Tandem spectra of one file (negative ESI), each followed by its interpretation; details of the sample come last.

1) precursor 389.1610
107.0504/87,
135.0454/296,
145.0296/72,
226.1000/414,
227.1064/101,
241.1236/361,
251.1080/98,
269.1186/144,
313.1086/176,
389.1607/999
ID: C21H25O7-; most likely C21H26O7 as [M-H]-. No structure assigned. Confidence 0.97. Energy setting: 27.5.
Peak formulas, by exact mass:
- 107.0504 = C7H7O-
- 135.0454 = C8H7O2-
- 145.0296 = C9H5O2-
- 226.1000 = C15H14O2-•
- 241.1236 = C16H17O2-
- 251.1080 = C17H15O2-
- 269.1186 = C17H17O3-
- 313.1086 = C18H17O5-
- 389.1607 = C21H25O7- (precursor)

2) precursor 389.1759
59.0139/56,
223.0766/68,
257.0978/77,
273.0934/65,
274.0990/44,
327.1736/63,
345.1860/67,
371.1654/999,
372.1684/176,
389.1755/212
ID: The ion is C25H25O4-. Confidence 0.99. Energy setting: 27.5.
Peak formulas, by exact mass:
- 59.0139 = C2H3O2-
- 223.0766 = C15H11O2-
- 257.0978 = C19H13O-
- 273.0934 = C19H13O2-
- 345.1860 = C24H25O2-
- 371.1654 = C25H23O3-
- 389.1755 = C25H25O4- (precursor)

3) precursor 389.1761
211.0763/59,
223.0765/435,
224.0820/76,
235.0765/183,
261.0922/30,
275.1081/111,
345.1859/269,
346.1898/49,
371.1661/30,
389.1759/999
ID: The ion is C25H25O4-. Confidence 1.00. Energy setting: 27.5.
Peak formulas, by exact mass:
- 211.0763 = C14H11O2-
- 223.0765 = C15H11O2-
- 235.0765 = C16H11O2-
- 261.0922 = C18H13O2-
- 275.1081 = C19H15O2-
- 345.1859 = C24H25O2-
- 371.1661 = C25H23O3-
- 389.1759 = C25H25O4- (precursor)

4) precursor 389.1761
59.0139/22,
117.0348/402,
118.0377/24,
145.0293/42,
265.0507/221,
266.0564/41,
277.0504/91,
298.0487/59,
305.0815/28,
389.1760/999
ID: The ion is C25H25O4-. Confidence 1.00. Energy setting: 27.5.
Peak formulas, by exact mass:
- 59.0139 = C2H3O2-
- 117.0348 = C8H5O-
- 145.0293 = C9H5O2-
- 265.0507 = C16H9O4-
- 277.0504 = C17H9O4-
- 305.0815 = C19H13O4-
- 389.1760 = C25H25O4- (precursor)

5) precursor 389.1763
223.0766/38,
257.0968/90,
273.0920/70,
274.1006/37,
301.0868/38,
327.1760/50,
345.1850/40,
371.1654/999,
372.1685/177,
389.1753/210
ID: The ion is C25H25O4-. Confidence 0.99. Energy setting: 27.5.
Peak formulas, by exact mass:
- 257.0968 = C19H13O-
- 273.0920 = C19H13O2-
- 327.1760 = C24H23O-
- 371.1654 = C25H23O3-
- 389.1753 = C25H25O4- (precursor)

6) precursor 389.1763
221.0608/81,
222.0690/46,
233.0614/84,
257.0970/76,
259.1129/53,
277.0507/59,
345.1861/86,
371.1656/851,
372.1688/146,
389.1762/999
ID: The ion is C25H25O4-. Confidence 0.99. Energy setting: 27.5.
Peak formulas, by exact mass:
- 221.0608 = C15H9O2-
- 233.0614 = C16H9O2-
- 257.0970 = C19H13O-
- 259.1129 = C19H15O-
- 277.0507 = C17H9O4-
- 345.1861 = C24H25O2-
- 371.1656 = C25H23O3-
- 389.1762 = C25H25O4- (precursor)

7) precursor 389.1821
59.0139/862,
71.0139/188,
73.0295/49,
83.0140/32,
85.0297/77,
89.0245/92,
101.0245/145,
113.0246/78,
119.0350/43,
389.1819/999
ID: The ion is C18H29O9-. Confidence 1.00. Energy setting: 27.5.
Peak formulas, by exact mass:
- 59.0139 = C2H3O2-
- 71.0139 = C3H3O2-
- 73.0295 = C3H5O2-
- 85.0297 = C4H5O2-
- 89.0245 = C3H5O3-
- 101.0245 = C4H5O3-
- 113.0246 = C5H5O3-
- 119.0350 = C4H7O4-
- 389.1819 = C18H29O9- (precursor)

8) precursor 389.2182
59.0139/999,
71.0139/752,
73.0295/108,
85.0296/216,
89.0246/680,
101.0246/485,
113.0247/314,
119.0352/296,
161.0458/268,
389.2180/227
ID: C19H33O8-; most likely C19H34O8 as [M-H]-. No structure assigned. Likely class: Prenol lipids. Confidence 0.98. Energy setting: 27.5.
Peak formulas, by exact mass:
- 59.0139 = C2H3O2-
- 71.0139 = C3H3O2-
- 73.0295 = C3H5O2-
- 85.0296 = C4H5O2-
- 89.0246 = C3H5O3-
- 101.0246 = C4H5O3-
- 113.0247 = C5H5O3-
- 119.0352 = C4H7O4-
- 161.0458 = C6H9O5-
- 389.2180 = C19H33O8- (precursor)

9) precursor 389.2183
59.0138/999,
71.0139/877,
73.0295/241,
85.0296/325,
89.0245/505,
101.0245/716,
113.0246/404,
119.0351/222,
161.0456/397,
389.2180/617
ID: C19H33O8-; most likely C19H34O8 as [M-H]-. No structure assigned. Likely class: Prenol lipids. Confidence 0.98. Energy setting: 27.5.
Peak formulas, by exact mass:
- 59.0138 = C2H3O2-
- 71.0139 = C3H3O2-
- 73.0295 = C3H5O2-
- 85.0296 = C4H5O2-
- 89.0245 = C3H5O3-
- 101.0245 = C4H5O3-
- 113.0246 = C5H5O3-
- 119.0351 = C4H7O4-
- 161.0456 = C6H9O5-
- 389.2180 = C19H33O8- (precursor)

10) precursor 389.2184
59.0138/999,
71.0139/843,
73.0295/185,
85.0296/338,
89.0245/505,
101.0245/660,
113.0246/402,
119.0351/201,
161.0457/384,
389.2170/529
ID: C19H33O8-; most likely C19H34O8 as [M-H]-. No structure assigned. Likely class: Prenol lipids. Confidence 0.98. Energy setting: 27.5.
Peak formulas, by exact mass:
- 59.0138 = C2H3O2-
- 71.0139 = C3H3O2-
- 73.0295 = C3H5O2-
- 85.0296 = C4H5O2-
- 89.0245 = C3H5O3-
- 101.0245 = C4H5O3-
- 113.0246 = C5H5O3-
- 119.0351 = C4H7O4-
- 161.0457 = C6H9O5-
- 389.2170 = C19H33O8- (precursor)

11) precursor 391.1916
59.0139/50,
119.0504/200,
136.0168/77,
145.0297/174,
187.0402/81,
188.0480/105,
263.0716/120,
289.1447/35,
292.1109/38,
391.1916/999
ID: The ion is C25H27O4-. Confidence 1.00. Energy setting: 27.5.
Peak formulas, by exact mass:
- 59.0139 = C2H3O2-
- 119.0504 = C8H7O-
- 136.0168 = C7H4O3-•
- 145.0297 = C9H5O2-
- 187.0402 = C11H7O3-
- 188.0480 = C11H8O3-•
- 263.0716 = C17H11O3-
- 289.1447 = C17H21O4-
- 292.1109 = C19H16O3-•
- 391.1916 = C25H27O4- (precursor)

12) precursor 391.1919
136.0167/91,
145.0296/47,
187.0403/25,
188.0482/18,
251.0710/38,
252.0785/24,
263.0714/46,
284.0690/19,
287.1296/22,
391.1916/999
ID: The ion is C25H27O4-. Confidence 0.99. Energy setting: 27.5.
Peak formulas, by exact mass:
- 136.0167 = C7H4O3-•
- 145.0296 = C9H5O2-
- 187.0403 = C11H7O3-
- 188.0482 = C11H8O3-•
- 251.0710 = C16H11O3-
- 263.0714 = C17H11O3-
- 287.1296 = C17H19O4-
- 391.1916 = C25H27O4- (precursor)

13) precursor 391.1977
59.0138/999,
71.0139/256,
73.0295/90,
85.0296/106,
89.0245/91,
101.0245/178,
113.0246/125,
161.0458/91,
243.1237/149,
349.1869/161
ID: C18H31O9-; most likely C18H32O9 as [M-H]-. No structure assigned. Likely class: Prenol lipids. Confidence 0.94. Energy setting: 27.5.
Peak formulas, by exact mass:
- 59.0138 = C2H3O2-
- 71.0139 = C3H3O2-
- 73.0295 = C3H5O2-
- 85.0296 = C4H5O2-
- 89.0245 = C3H5O3-
- 101.0245 = C4H5O3-
- 113.0246 = C5H5O3-
- 161.0458 = C6H9O5-
- 243.1237 = C12H19O5-
- 349.1869 = C16H29O8-

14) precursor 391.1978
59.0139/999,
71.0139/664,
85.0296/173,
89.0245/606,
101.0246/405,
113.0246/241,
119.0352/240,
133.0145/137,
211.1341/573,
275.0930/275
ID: C18H31O9-; most likely C18H32O9 as [M-H]-. No structure assigned. Confidence 0.97. Energy setting: 27.5.
Peak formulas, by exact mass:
- 59.0139 = C2H3O2-
- 71.0139 = C3H3O2-
- 85.0296 = C4H5O2-
- 89.0245 = C3H5O3-
- 101.0246 = C4H5O3-
- 113.0246 = C5H5O3-
- 119.0352 = C4H7O4-
- 133.0145 = C4H5O5-
- 211.1341 = C12H19O3-
- 275.0930 = C15H15O5-

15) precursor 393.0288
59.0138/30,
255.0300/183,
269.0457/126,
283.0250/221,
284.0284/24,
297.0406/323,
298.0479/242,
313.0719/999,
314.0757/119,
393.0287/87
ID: C17H13O9S-; most likely C17H14O9S as [M-H]-. No structure assigned. Confidence 0.90. Energy setting: 27.5.
Peak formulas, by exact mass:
- 269.0457 = C15H9O5-
- 297.0406 = C16H9O6-
- 298.0479 = C16H10O6-•
- 313.0719 = C17H13O6-
- 393.0287 = C17H13O9S- (precursor)

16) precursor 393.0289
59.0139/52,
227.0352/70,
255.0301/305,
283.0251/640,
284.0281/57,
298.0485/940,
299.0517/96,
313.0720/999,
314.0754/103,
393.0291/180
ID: C17H13O9S-; most likely C17H14O9S as [M-H]-. No structure assigned. Confidence 0.97. Energy setting: 27.5.
Peak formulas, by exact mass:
- 59.0139 = C2H3O2-
- 227.0352 = C13H7O4-
- 298.0485 = C16H10O6-•
- 313.0720 = C17H13O6-
- 393.0291 = C17H13O9S- (precursor)

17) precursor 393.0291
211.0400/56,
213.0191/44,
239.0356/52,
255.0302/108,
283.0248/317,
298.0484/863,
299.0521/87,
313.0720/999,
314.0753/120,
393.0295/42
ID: C17H13O9S-; most likely C17H14O9S as [M-H]-. No structure assigned. Confidence 0.95. Energy setting: 27.5.
Peak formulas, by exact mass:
- 211.0400 = C13H7O3-
- 298.0484 = C16H10O6-•
- 313.0720 = C17H13O6-
- 393.0295 = C17H13O9S- (precursor)

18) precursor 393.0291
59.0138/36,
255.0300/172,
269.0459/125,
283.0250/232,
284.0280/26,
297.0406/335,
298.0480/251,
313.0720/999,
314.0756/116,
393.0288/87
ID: C17H13O9S-; most likely C17H14O9S as [M-H]-. No structure assigned. Confidence 0.90. Energy setting: 27.5.
Peak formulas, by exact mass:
- 269.0459 = C15H9O5-
- 297.0406 = C16H9O6-
- 298.0480 = C16H10O6-•
- 313.0720 = C17H13O6-
- 393.0288 = C17H13O9S- (precursor)

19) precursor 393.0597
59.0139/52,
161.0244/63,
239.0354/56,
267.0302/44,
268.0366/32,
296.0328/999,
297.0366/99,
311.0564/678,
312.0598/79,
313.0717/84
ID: Not annotated. Energy setting: 27.5.

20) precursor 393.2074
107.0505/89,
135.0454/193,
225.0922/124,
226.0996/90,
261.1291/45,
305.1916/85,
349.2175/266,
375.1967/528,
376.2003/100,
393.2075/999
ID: The ion is C25H29O4-. Likely class: Stilbenes. Confidence 1.00. Energy setting: 27.5.
Peak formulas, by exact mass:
- 107.0505 = C7H7O-
- 135.0454 = C8H7O2-
- 225.0922 = C15H13O2-
- 226.0996 = C15H14O2-•
- 261.1291 = C19H17O-
- 305.1916 = C22H25O-
- 349.2175 = C24H29O2-
- 375.1967 = C25H27O3-
- 393.2075 = C25H29O4- (precursor)

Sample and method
Source given for the study: Amorpha fruticosa
Mass spectrometer: Q Exactive
Project: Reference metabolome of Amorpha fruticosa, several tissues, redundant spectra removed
